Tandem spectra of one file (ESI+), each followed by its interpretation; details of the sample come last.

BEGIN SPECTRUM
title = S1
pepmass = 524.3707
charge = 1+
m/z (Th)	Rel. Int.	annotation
184.0733	100.0	C5H15NO4P+
104.1069	90.8	C5H14NO+
86.0965	21.3	C5H12N+
524.3706	10.1	C26H55NO7P+ precursor
124.9997	7.1	C2H6O4P+
60.0812	5.7	C3H10N+
506.3606	4.8	C26H53NO6P+ (loss of H2O)
END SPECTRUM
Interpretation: LPC 18:0, C26H54NO7P, [M+H]+; lysophosphatidylcholine by its class-specific fragments. Retention time: 6.9 min.

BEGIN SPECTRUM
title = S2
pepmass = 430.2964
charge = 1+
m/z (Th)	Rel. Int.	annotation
166.0532	100.0	C5H12NO3S+
366.3003	81.5	C22H40NO3+ (loss of CH4OS)
74.0239	44.2	C2H4NO2+
56.0500	39.4	C3H6N+
120.0655	31.9	C4H10NO3+
75.0265	28.0	C3H7S+
102.0550	20.4	C4H8NO2+
149.0266	17.7	C5H9O3S+
74.0602	13.4	C3H8NO+
320.2945	12.2	C21H38NO+ (loss of C2H6O3S)
430.2950	8.8	C23H44NO4S+ precursor
311.2365	7.6	C22H31O+ (loss of CH13NO3S)
81.0700	5.6	C6H9+
95.0855	4.7	C7H11+
93.0699	4.6	C7H9+
67.0546	4.3	C5H7+
293.2266	4.1	C22H29+ (loss of CH15NO4S)
105.0699	3.7
131.0853	3.7
121.1012	3.7
79.0545	3.4
412.2871	3.3
119.0853	3.3
171.1169	3.3
133.1009	3.1
159.1163	3.1
269.2266	3.0
END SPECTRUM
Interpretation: C23H44NO4S+; most likely C23H43NO4S as [M+H]+. No structure assigned. Estimated probability 0.96. Retention time: 6.9 min.

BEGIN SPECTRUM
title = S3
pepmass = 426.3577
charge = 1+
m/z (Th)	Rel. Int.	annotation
85.0285	100.0	C4H5O2+
426.3576	35.3	C25H48NO4+ precursor
60.0812	13.0	C3H10N+
END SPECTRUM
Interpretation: Ion formula C25H48NO4+; adduct and structure open. Estimated probability 1.00. Retention time: 7.0 min.

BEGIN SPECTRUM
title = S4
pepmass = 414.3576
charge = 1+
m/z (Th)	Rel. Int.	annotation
85.0285	100.0	C4H5O2+
414.3574	36.7	C24H48NO4+ precursor
60.0812	10.6	C3H10N+
355.2854	8.0	C21H39O4+ (loss of C3H9N)
71.0858	5.2	C5H11+
57.0704	4.5	C4H9+
85.1012	3.8
END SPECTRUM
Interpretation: CAR 17:0, C24H47NO4, [M+H]+; acylcarnitine by its class-specific fragments. Retention time: 7.0 min.

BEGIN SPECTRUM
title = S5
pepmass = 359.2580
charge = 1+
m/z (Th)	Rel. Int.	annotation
359.2585	100.0	C23H35O3+ precursor
131.0855	82.8	C10H11+
81.0701	74.9	C6H9+
93.0699	71.0	C7H9+
119.0856	69.1	C9H11+
95.0856	65.8	C7H11+
97.0648	64.7	C6H9O+
145.1011	64.4	C11H13+
67.0546	62.7	C5H7+
91.0542	62.5	C7H7+
133.1011	61.1	C10H13+
147.1168	60.5	C11H15+
105.0699	60.5	C8H9+
117.0698	58.4	C9H9+
79.0544	56.9	C6H7+
107.0855	49.6	C8H11+
299.2005	47.4	C20H27O2+ (loss of C3H8O)
159.1169	46.8	C12H15+
143.0854	46.2	C11H11+
189.1272	44.7	C13H17O+ (loss of C10H18O2)
129.0699	44.4	C10H9+
171.1168	40.9	C13H15+ (loss of C10H20O3)
157.1011	40.3	C12H13+
109.1012	39.4	C8H13+
169.1011	36.6	C13H13+ (loss of C10H22O3)
149.0963	36.6	C10H13O+
327.2322	35.4	C22H31O2+ (loss of CH4O)
69.0703	34.8	C5H9+
121.1011	34.3	C9H13+
55.0184	34.2	C3H3O+
187.1480	33.1	C14H19+ (loss of C9H16O3)
135.0805	32.5	C9H11O+
185.1323	31.9	C14H17+ (loss of C9H18O3)
197.1326	31.7	C15H17+ (loss of C8H18O3)
173.1326	31.1	C13H17+ (loss of C10H18O3)
341.2473	29.7	C23H33O2+ (loss of H2O)
END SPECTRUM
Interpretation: Ion formula C23H35O3+; adduct and structure open. Estimated probability 1.00. Retention time: 7.0 min.

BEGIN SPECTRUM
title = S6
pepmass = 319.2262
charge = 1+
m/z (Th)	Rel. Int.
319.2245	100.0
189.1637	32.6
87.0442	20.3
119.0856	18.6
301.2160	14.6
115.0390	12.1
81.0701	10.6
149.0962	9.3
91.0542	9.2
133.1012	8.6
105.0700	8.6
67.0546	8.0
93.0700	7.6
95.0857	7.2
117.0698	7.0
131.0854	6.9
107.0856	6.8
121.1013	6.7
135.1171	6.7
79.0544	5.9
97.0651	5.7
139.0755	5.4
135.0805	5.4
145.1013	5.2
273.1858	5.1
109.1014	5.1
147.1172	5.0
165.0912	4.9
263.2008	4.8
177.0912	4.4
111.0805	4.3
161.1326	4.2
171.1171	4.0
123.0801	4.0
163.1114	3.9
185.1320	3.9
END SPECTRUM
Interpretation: No confident match or formula. Retention time: 7.0 min.

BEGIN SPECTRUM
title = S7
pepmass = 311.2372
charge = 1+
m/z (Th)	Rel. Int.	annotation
311.2364	100.0	C22H31O+ precursor
293.2261	24.7	C22H29+ (loss of H2O)
223.1481	12.0	C17H19+ (loss of C5H12O)
171.1167	9.3	C13H15+ (loss of C9H16O)
227.1790	9.1	C17H23+ (loss of C5H8O)
209.1325	9.0	C16H17+ (loss of C6H14O)
199.1115	8.8	C14H15O+ (loss of C8H16)
157.1012	7.6	C12H13+ (loss of C10H18O)
169.1012	7.4	C13H13+ (loss of C9H18O)
131.0855	7.0	C10H11+ (loss of C12H20O)
185.1325	6.9	C14H17+ (loss of C8H14O)
237.1635	6.5	C18H21+ (loss of C4H10O)
199.1481	6.5	C15H19+ (loss of C7H12O)
181.1008	6.5	C14H13+ (loss of C8H18O)
195.1170	6.3	C15H15+ (loss of C7H16O)
211.1478	6.1	C16H19+ (loss of C6H12O)
143.0856	5.8	C11H11+ (loss of C11H20O)
183.1167	5.7	C14H15+ (loss of C8H16O)
213.1636	5.7	C16H21+ (loss of C6H10O)
197.1324	5.7	C15H17+ (loss of C7H14O)
81.0700	5.6	C6H9+
267.2107	5.0	C20H27+ (loss of C2H4O)
129.0697	4.8	C10H9+ (loss of C12H22O)
227.1437	4.8	C16H19O+ (loss of C6H12)
145.1010	4.8	C11H13+ (loss of C11H18O)
95.0855	4.6	C7H11+
241.1589	4.6	C17H21O+ (loss of C5H10)
121.1012	4.5	C9H13+ (loss of C13H18O)
185.0962	4.3	C13H13O+ (loss of C9H18)
155.0854	4.1	C12H11+ (loss of C10H20O)
69.0702	4.1	C5H9+
93.0698	4.0	C7H9+
213.1280	4.0	C15H17O+ (loss of C7H14)
251.1793	4.0	C19H23+ (loss of C3H8O)
67.0546	4.0	C5H7+
159.1169	3.8	C12H15+ (loss of C10H16O)
END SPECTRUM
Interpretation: Ion formula C22H31O+; adduct and structure open. Estimated probability 0.99. Retention time: 7.0 min.

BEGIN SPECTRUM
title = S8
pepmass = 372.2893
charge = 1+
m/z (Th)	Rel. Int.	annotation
62.0605	100.0	C2H8NO+
372.2919	27.8	C24H38NO2+ precursor
93.0699	14.6	C7H9+
81.0701	13.8	C6H9+
119.0856	13.6	C9H11+
131.0855	12.9	C10H11+
145.1011	12.7	C11H13+
311.2370	12.5	C22H31O+ (loss of C2H7NO)
105.0698	11.7	C8H9+
95.0855	11.6	C7H11+
67.0546	11.6	C5H7+
159.1169	11.2	C12H15+
107.0856	11.0	C8H11+
269.2263	10.9	C20H29+ (loss of C4H9NO2)
79.0544	10.7	C6H7+
133.1011	10.2	C10H13+
91.0542	10.1	C7H7+
117.0697	9.3	C9H9+
147.1169	9.0	C11H15+
121.1011	8.7	C9H13+
171.1169	8.7	C13H15+
293.2261	8.0	C22H29+ (loss of C2H9NO2)
173.1323	8.0	C13H17+ (loss of C11H21NO2)
143.0853	6.7	C11H11+
187.1479	6.4	C14H19+ (loss of C10H19NO2)
213.1633	6.3	C16H21+ (loss of C8H17NO2)
129.0698	6.2	C10H9+
157.1011	6.2	C12H13+
185.1320	6.2	C14H17+ (loss of C10H21NO2)
109.1012	6.1	C8H13+
169.1012	5.4	C13H13+
175.1478	5.3	C13H19+ (loss of C11H19NO2)
69.0701	5.1	C5H9+
227.1791	4.9	C17H23+ (loss of C7H15NO2)
161.1322	4.8	C12H17+
135.0802	4.7	C9H11O+
END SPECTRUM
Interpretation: Lipid: NAE 22:6 (C24H37NO2, [M+H]+). Double-bond position and branching are not determined. Retention time: 7.0 min.

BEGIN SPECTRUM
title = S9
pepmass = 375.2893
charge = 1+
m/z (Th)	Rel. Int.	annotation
375.2899	100.0	C24H39O3+ precursor
177.1273	56.2	C12H17O+ (loss of C12H22O2)
135.0804	47.9	C9H11O+
329.2473	10.0
109.0648	9.8	C7H9O+
191.1427	7.5	C13H19O+ (loss of C11H20O2)
149.0962	7.4	C10H13O+
81.0700	7.0	C6H9+
145.1012	6.9	C11H13+
95.0855	6.0	C7H11+
93.0699	5.9	C7H9+
107.0856	5.8	C8H11+
121.1011	5.7	C9H13+
97.0649	5.5	C6H9O+
67.0546	5.4	C5H7+
163.1115	5.1	C11H15O+
119.0854	5.0	C9H11+
205.1592	4.9	C14H21O+ (loss of C10H18O2)
147.1170	4.8	C11H15+
123.0803	4.7	C8H11O+
133.1013	4.6	C10H13+
69.0701	4.5	C5H9+
105.0700	4.5	C8H9+
159.1170	4.1	C12H15+
135.1160	3.9	C10H15+
179.1433	3.8
131.0856	3.4	C10H11+
79.0544	3.3	C6H7+
161.0962	3.2
123.1169	3.2	C9H15+
55.0185	3.1
109.1012	3.0	C8H13+
357.2793	2.8
319.2271	2.8
55.0547	2.8	C4H7+
91.0543	2.8	C7H7+
END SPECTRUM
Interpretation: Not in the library, but it fragments like 5-(1,2,4a,5-tetramethyl-7-oxo-3,4,8,8a-tetrahydro-2H-naphthalen-1-yl)-3-methylpentanoic acid (CC1=CC(=O)CC2C1(C)CCC(C)C2(C)CCC(C)CC(=O)O) offset by +54.0470 = +C4H6. That gives C24H38O3 ([M+H]+). The scaffold is a hypothesis. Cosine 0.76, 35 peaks. Retention time: 7.1 min.

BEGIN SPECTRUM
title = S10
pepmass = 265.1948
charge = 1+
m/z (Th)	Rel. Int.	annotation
265.1952	100.0	C20H25+ precursor
223.1482	31.1	C17H19+ (loss of C3H6)
181.1011	22.1	C14H13+ (loss of C6H12)
195.1168	17.7	C15H15+ (loss of C5H10)
183.1168	15.0	C14H15+ (loss of C6H10)
209.1325	11.3	C16H17+ (loss of C4H8)
167.0854	9.0	C13H11+ (loss of C7H14)
95.0855	8.5	C7H11+ (loss of C13H14)
81.0700	8.5	C6H9+ (loss of C14H16)
141.0696	7.7	C11H9+ (loss of C9H16)
93.0699	7.1	C7H9+ (loss of C13H16)
169.1011	7.1	C13H13+ (loss of C7H12)
155.0854	7.0	C12H11+ (loss of C8H14)
171.1168	6.7	C13H15+ (loss of C7H10)
107.0856	6.3	C8H11+ (loss of C12H14)
197.1327	5.8	C15H17+ (loss of C5H8)
67.0546	5.1	C5H7+ (loss of C15H18)
135.1169	4.6	C10H15+ (loss of C10H10)
121.1012	4.4	C9H13+ (loss of C11H12)
91.0542	4.3	C7H7+ (loss of C13H18)
237.1638	4.2	C18H21+ (loss of C2H4)
145.1011	4.2	C11H13+ (loss of C9H12)
135.0803	4.0
131.0855	3.8	C10H11+ (loss of C10H14)
159.1164	3.8	C12H15+ (loss of C8H10)
69.0702	3.5	C5H9+ (loss of C15H16)
79.0544	3.5	C6H7+ (loss of C14H18)
143.0856	3.4	C11H11+ (loss of C9H14)
129.0697	3.2	C10H9+ (loss of C10H16)
222.1397	3.1
133.1010	3.0	C10H13+ (loss of C10H12)
173.1324	3.0	C13H17+ (loss of C7H8)
105.0699	3.0	C8H9+ (loss of C12H16)
117.0699	3.0	C9H9+ (loss of C11H16)
157.1012	3.0	C12H13+ (loss of C8H12)
185.1325	2.9	C14H17+ (loss of C6H8)
END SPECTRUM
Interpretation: Ion formula C20H25+; adduct and structure open. Estimated probability 0.99. Retention time: 7.1 min.

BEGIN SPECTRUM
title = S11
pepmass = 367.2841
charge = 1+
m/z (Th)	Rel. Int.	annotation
321.2423	100.0	C20H33O3+ (loss of C2H6O)
349.2737	85.8	C22H37O3+ (loss of H2O)
303.2320	78.2	C20H31O2+ (loss of C2H8O2)
151.1117	78.0	C10H15O+
275.2367	29.8	C19H31O+ (loss of C3H8O3)
251.2007	28.9	C16H27O2+ (loss of C6H12O2)
367.2797	23.8
95.0855	21.0	C7H11+
109.1012	20.6	C8H13+
81.0700	20.0	C6H9+
133.1012	16.8	C10H13+
107.0856	16.1	C8H11+
71.0494	15.9	C4H7O+
147.1168	15.4	C11H15+
135.1167	14.9	C10H15+
69.0702	13.7	C5H9+
163.1116	13.1	C11H15O+
119.0855	12.9	C9H11+
121.1009	12.2	C9H13+
265.2525	11.9	C18H33O+ (loss of C4H6O3)
93.0700	11.8	C7H9+
125.0959	11.2	C8H13O+
149.1326	10.4	C11H17+
83.0857	9.8	C6H11+
179.1434	9.8	C12H19O+ (loss of C10H20O3)
67.0546	9.6	C5H7+
123.1168	9.0	C9H15+
293.2472	8.9	C19H33O2+ (loss of C3H6O2)
161.1326	8.4	C12H17+
123.0806	7.8	C8H11O+
149.0959	6.7	C10H13O+
105.0699	6.5	C8H9+
55.0547	6.2	C4H7+
153.1270	6.1	C10H17O+
137.0963	6.1	C9H13O+
145.1013	5.9	C11H13+
END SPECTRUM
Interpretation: Ion formula C22H39O4+; adduct and structure open. Estimated probability 0.98. Retention time: 7.1 min.

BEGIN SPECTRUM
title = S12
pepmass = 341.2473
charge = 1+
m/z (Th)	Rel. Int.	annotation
341.2475	100.0	C23H33O2+ precursor
143.0854	36.4	C11H11+ (loss of C12H22O2)
81.0700	31.4	C6H9+
171.1168	31.0	C13H15+ (loss of C10H18O2)
129.0698	29.6	C10H9+
157.1012	28.4	C12H13+ (loss of C11H20O2)
131.0854	27.4	C10H11+
117.0698	26.9	C9H9+
185.1324	26.5	C14H17+ (loss of C9H16O2)
91.0542	26.0	C7H7+
309.2210	25.7	C22H29O+ (loss of CH4O)
145.1010	25.4	C11H13+ (loss of C12H20O2)
119.0855	25.3	C9H11+
93.0699	24.2	C7H9+
67.0546	21.7	C5H7+
105.0698	21.5	C8H9+
95.0854	21.4	C7H11+
133.1011	20.3	C10H13+
199.1482	20.2	C15H19+ (loss of C8H14O2)
159.1169	19.9	C12H15+ (loss of C11H18O2)
79.0544	19.1	C6H7+
169.1011	18.3	C13H13+ (loss of C10H20O2)
107.0855	16.5	C8H11+
213.1635	16.2	C16H21+ (loss of C7H12O2)
267.2105	16.1	C20H27+ (loss of C3H6O2)
69.0702	15.8	C5H9+
291.2108	14.5	C22H27+ (loss of CH6O2)
183.1169	14.4	C14H15+ (loss of C9H18O2)
147.1167	14.2	C11H15+ (loss of C12H18O2)
197.1319	14.0	C15H17+ (loss of C8H16O2)
155.0855	13.0	C12H11+ (loss of C11H22O2)
121.1009	12.2	C9H13+
173.1325	12.1	C13H17+ (loss of C10H16O2)
221.1327	11.6
211.1478	11.5	C16H19+ (loss of C7H14O2)
141.0697	10.6	C11H9+
END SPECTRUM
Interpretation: Ion formula C23H33O2+; adduct and structure open. Estimated probability 1.00. Retention time: 7.1 min.

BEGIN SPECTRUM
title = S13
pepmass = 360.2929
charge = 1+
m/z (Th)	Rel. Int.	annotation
296.2947	100.0	C19H38NO+ (loss of CH4OS)
105.0699	35.7	C8H9+
105.0369	31.6	C4H9OS+
122.0633	22.9	C4H12NOS+
343.2242	8.0
360.2918	4.1	C20H42NO2S+ precursor
95.0853	3.5
81.0701	3.5
79.0544	3.3
END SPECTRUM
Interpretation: C20H42NO2S+; most likely C20H41NO2S as [M+H]+. No structure assigned. Estimated probability 0.91. Retention time: 7.1 min.
Structure candidates for C20H41NO2S [M+H]+, most likely first: CCCCCCCCCCCCCCCC(=O)NCCCS(C)=O (in silico) (14%) | none of these (86%)

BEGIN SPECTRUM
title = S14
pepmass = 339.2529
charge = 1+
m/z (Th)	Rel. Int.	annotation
289.2162	100.0	C19H29O2+ (loss of CH6O2)
165.1274	81.2	C11H17O+ (loss of C9H18O3)
321.2424	79.9	C20H33O3+ (loss of H2O)
307.2273	36.3	C19H31O3+ (loss of CH4O)
71.0858	34.5	C5H11+
99.0804	31.9	C6H11O+
81.0700	31.2	C6H9+
261.2213	27.7	C18H29O+ (loss of C2H6O3)
95.0855	27.3	C7H11+
181.1587	23.6	C12H21O+ (loss of C8H14O3)
109.0647	19.0	C7H9O+
69.0702	14.9	C5H9+
107.0856	14.6	C8H11+
177.1272	14.5	C12H17O+ (loss of C8H18O3)
119.0856	13.6	C9H11+
109.1012	13.3	C8H13+
279.2321	12.8	C18H31O2+ (loss of C2H4O2)
93.0696	11.6	C7H9+
67.0544	10.8	C5H7+
121.1012	10.0	C9H13+
163.1111	9.6	C11H15O+ (loss of C9H20O3)
55.0547	9.5	C4H7+
133.1007	9.4	C10H13+
121.0645	9.2	C8H9O+
161.1328	9.1	C12H17+ (loss of C8H18O4)
97.0648	8.8	C6H9O+
105.0696	8.7	C8H9+
97.1010	8.1	C7H13+
131.0855	8.0	C10H11+
83.0856	7.7	C6H11+
135.0804	7.6	C9H11O+
137.0961	7.5	C9H13O+
147.1168	7.4	C11H15+ (loss of C9H20O4)
191.1429	7.4	C13H19O+ (loss of C7H16O3)
79.0544	7.1	C6H7+
271.2058	7.0	C19H27O+ (loss of CH8O3)
END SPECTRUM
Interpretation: C20H35O4+; most likely C20H34O4 as [M+H]+. No structure assigned. Estimated probability 0.98. Retention time: 7.1 min.

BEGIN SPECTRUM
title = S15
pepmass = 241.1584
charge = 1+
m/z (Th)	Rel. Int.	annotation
241.1587	100.0	C17H21O+ precursor
223.1482	28.5	C17H19+ (loss of H2O)
171.1168	22.7	C13H15+ (loss of C4H6O)
131.0856	20.5	C10H11+ (loss of C7H10O)
213.1636	14.0	C16H21+ (loss of CO)
197.1324	13.6	C15H17+ (loss of C2H4O)
157.1012	13.5	C12H13+ (loss of C5H8O)
185.1323	12.3	C14H17+ (loss of C3H4O)
199.1478	10.2	C15H19+ (loss of C2H2O)
143.0855	9.6	C11H11+ (loss of C6H10O)
159.1167	9.1	C12H15+ (loss of C5H6O)
145.1012	8.6	C11H13+ (loss of C6H8O)
83.0493	7.8	C5H7O+ (loss of C12H14)
199.1114	7.6	C14H15O+ (loss of C3H6)
133.1012	7.2	C10H13+ (loss of C7H8O)
119.0855	7.0	C9H11+ (loss of C8H10O)
195.1169	6.9	C15H15+ (loss of C2H6O)
117.0697	6.7	C9H9+ (loss of C8H12O)
185.0962	6.7	C13H13O+ (loss of C4H8)
129.0699	6.6	C10H9+ (loss of C7H12O)
181.1011	5.9	C14H13+ (loss of C3H8O)
81.0700	5.7	C6H9+ (loss of C11H12O)
161.0960	5.6	C11H13O+ (loss of C6H8)
213.1283	5.2	C15H17O+ (loss of C2H4)
95.0855	5.1	C7H11+ (loss of C10H10O)
105.0698	4.9	C8H9+ (loss of C9H12O)
91.0542	4.8	C7H7+ (loss of C10H14O)
69.0702	4.5	C5H9+ (loss of C12H12O)
173.1324	4.5	C13H17+ (loss of C4H4O)
173.0965	4.2	C12H13O+ (loss of C5H8)
208.1248	4.0	C16H16+•
93.0698	3.9	C7H9+ (loss of C10H12O)
55.0547	3.9	C4H7+ (loss of C13H14O)
121.1012	3.8	C9H13+ (loss of C8H8O)
67.0545	3.7	C5H7+ (loss of C12H14O)
147.1169	3.5	C11H15+ (loss of C6H6O)
END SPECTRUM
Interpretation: Ion formula C17H21O+; adduct and structure open. Estimated probability 1.00. Retention time: 7.2 min.

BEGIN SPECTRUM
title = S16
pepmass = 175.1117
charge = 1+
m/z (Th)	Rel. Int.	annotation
175.1118	100.0	C12H15O+ precursor
119.0855	31.3	C9H11+ (loss of C3H4O)
133.1012	23.2	C10H13+ (loss of C2H2O)
91.0542	21.4	C7H7+ (loss of C5H8O)
105.0699	20.4	C8H9+ (loss of C4H6O)
147.1168	19.4	C11H15+ (loss of CO)
131.0855	9.7	C10H11+ (loss of C2H4O)
157.1011	8.9	C12H13+ (loss of H2O)
129.0696	6.3	C10H9+ (loss of C2H6O)
160.0882	6.1	C11H12O+•
81.0701	5.1	C6H9+ (loss of C6H6O)
93.0701	4.3	C7H9+ (loss of C5H6O)
142.0776	4.0	C11H10+•
133.0648	3.6	C9H9O+ (loss of C3H6)
95.0856	3.1	C7H11+ (loss of C5H4O)
107.0855	3.0	C8H11+ (loss of C4H4O)
67.0544	2.6	C5H7+ (loss of C7H8O)
79.0544	2.6	C6H7+ (loss of C6H8O)
55.0547	2.5	C4H7+ (loss of C8H8O)
147.0811	2.5	C10H11O+ (loss of C2H4)
119.0491	2.1	C8H7O+ (loss of C4H8)
117.0698	1.9	C9H9+ (loss of C3H6O)
83.0491	1.9	C5H7O+ (loss of C7H8)
57.0339	1.7	C3H5O+ (loss of C9H10)
145.1013	1.7	C11H13+ (loss of CH2O)
69.0702	1.5	C5H9+ (loss of C7H6O)
72.0811	1.5
107.0489	1.5	C7H7O+ (loss of C5H8)
116.0706	1.4
70.0654	1.2
60.0560	1.0
END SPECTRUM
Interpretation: Ion formula C12H15O+; adduct and structure open. Estimated probability 1.00. Retention time: 7.2 min.

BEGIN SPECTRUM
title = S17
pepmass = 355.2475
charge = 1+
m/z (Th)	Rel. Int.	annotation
157.1010	100.0	C12H13+ (loss of C8H22O5)
137.0598	99.0	C8H9O2+
277.1795	95.5	C17H25O3+ (loss of C3H10O2)
143.0857	89.6	C11H11+
309.2202	89.4
171.1170	84.8	C13H15+ (loss of C7H20O5)
185.1326	84.0	C14H17+ (loss of C6H18O5)
199.1484	69.9
81.0701	60.4	C6H9+
129.0696	59.9	C10H9+
95.0854	54.1	C7H11+
117.0699	53.6	C9H9+
145.1015	53.4	C11H13+
169.1013	52.9	C13H13+ (loss of C7H22O5)
213.1636	52.5
211.1487	49.2
131.0855	48.5	C10H11+
91.0541	42.2	C7H7+
67.0547	40.9	C5H7+
159.1170	40.3	C12H15+ (loss of C8H20O5)
119.0857	40.0	C9H11+
291.2119	39.1
105.0698	38.8	C8H9+
225.1636	37.8	C17H21+ (loss of C3H14O5)
183.1163	36.6	C14H15+ (loss of C6H20O5)
133.1009	36.6	C10H13+
197.1318	35.3
93.0698	34.4	C7H9+
107.0855	32.1	C8H11+
295.1903	30.5	C17H27O4+ (loss of C3H8O)
155.0852	28.0	C12H11+
83.0857	27.4	C6H11+
69.0702	26.9	C5H9+
267.2076	26.7
79.0543	25.7	C6H7+
147.1169	25.5	C11H15+
END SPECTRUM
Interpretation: C20H35O5+; most likely C20H34O5 as [M+H]+. No structure assigned. Estimated probability 0.84. Retention time: 7.2 min.
Structure candidates for C20H34O5 [M+H]+, most likely first: alprostadil, CCCCCC(O)C=CC1C(O)CC(=O)C1CCCCCCC(=O)O (19%) | 5-F2c-IsoP, CCCCCC=CCC1C(O)CC(O)C1C=CC(O)CCCC(=O)O (3%) | none of these (78%)

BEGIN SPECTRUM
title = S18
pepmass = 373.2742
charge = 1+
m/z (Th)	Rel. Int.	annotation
327.2315	100.0	C22H31O2+ (loss of C2H6O)
373.2731	88.7	C24H37O3+ precursor
131.0855	59.4	C10H11+
119.0855	59.1	C9H11+
93.0699	58.9	C7H9+
81.0700	58.4	C6H9+
187.1480	52.1	C14H19+ (loss of C10H18O3)
95.0855	51.9	C7H11+
117.0698	49.4	C9H9+
171.1166	48.0	C13H15+
145.1011	47.8	C11H13+
91.0542	45.1	C7H7+
133.1010	45.0	C10H13+
105.0698	44.7	C8H9+
157.1011	42.7	C12H13+
79.0544	41.9	C6H7+
107.0854	41.7	C8H11+
67.0546	41.6	C5H7+
309.2211	41.2	C22H29O+ (loss of C2H8O2)
159.1168	39.5	C12H15+
143.0854	39.4	C11H11+
355.2628	39.1	C24H35O2+ (loss of H2O)
97.0648	37.1	C6H9O+
129.0697	32.7	C10H9+
69.0701	32.3	C5H9+
147.1167	31.6	C11H15+
173.1327	29.6	C13H17+
121.1010	29.3	C9H13+
189.1273	29.3	C13H17O+ (loss of C11H20O2)
185.1325	29.1	C14H17+ (loss of C10H20O3)
109.1011	28.0	C8H13+
169.1010	25.6	C13H13+
137.0961	23.1	C9H13O+
183.1173	22.8	C14H15+ (loss of C10H22O3)
143.0703	22.7	C7H11O3+
211.1483	22.6	C16H19+ (loss of C8H18O3)
END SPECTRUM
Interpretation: Ion formula C24H37O3+; adduct and structure open. Estimated probability 1.00. Retention time: 7.2 min.

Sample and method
Source given for the study: environmental samples
MS platform: Q Exactive
Run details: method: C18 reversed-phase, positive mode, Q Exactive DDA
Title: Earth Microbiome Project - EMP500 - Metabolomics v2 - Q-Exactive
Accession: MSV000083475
